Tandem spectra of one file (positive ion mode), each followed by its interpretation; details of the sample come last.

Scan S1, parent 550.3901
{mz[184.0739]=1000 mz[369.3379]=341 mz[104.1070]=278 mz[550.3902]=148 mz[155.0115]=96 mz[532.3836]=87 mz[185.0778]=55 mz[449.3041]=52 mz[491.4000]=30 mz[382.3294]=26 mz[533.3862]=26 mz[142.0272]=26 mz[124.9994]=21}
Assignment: LPC 20:1, C28H56NO7P, [M+H]+; lysophosphatidylcholine by its class-specific fragments. Eluted at 7.5 min.
Peaks: 104.1070 C5H14NO+; 155.0115 C3H8O5P+; 184.0739 C5H15NO4P+; 369.3379 C23H45O3+; 449.3041 C23H46O6P+; 550.3902 precursor

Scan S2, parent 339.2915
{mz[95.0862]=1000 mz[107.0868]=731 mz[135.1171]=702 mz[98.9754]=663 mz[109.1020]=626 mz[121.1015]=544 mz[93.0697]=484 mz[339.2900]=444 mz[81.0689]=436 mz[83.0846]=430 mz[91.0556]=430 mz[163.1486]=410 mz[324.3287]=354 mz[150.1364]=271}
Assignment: Ion formula C21H39O3+; adduct and structure open. Estimated probability 1.00. Eluted at 7.5 min.
Peaks: 91.0556 C7H7+; 93.0697 C7H9+; 95.0862 C7H11+; 107.0868 C8H11+; 109.1020 C8H13+; 121.1015 C9H13+; 135.1171 C10H15+; 163.1486 C12H19+; 339.2900 precursor
Candidates for C21H38O3 [M+H]+, with the chance of each: Glycidyl oleate, CCCCCCCCC=CCCCCCCCC(=O)OCC1CO1, p=0.17; 18-oxononadec-11-en-7-yl acetate, CCCCCCC(CCCC=CCCCCCC(C)=O)OC(C)=O, p=0.04; not listed, p=0.79

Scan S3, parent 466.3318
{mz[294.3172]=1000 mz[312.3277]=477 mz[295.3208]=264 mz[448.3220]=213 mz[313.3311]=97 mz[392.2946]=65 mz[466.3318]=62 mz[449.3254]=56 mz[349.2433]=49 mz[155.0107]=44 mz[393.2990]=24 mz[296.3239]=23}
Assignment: Ion C23H49NO6P+, likely [M+H]+ of C23H48NO6P; structure open. Estimated probability 0.98. Eluted at 7.6 min.
Peaks: 155.0107 C3H8O5P+; 294.3172 C20H40N+; 312.3277 C20H42NO+; 392.2946 C20H43NO4P+; 448.3220 C23H47NO5P+; 466.3318 precursor
Candidates for C23H48NO6P [M+H]+, with the chance of each: CCCCCCCCC=CCCCCCCCCNCCOP(=O)(O)OCC(O)CO (in silico), p=0.09; not listed, p=0.91

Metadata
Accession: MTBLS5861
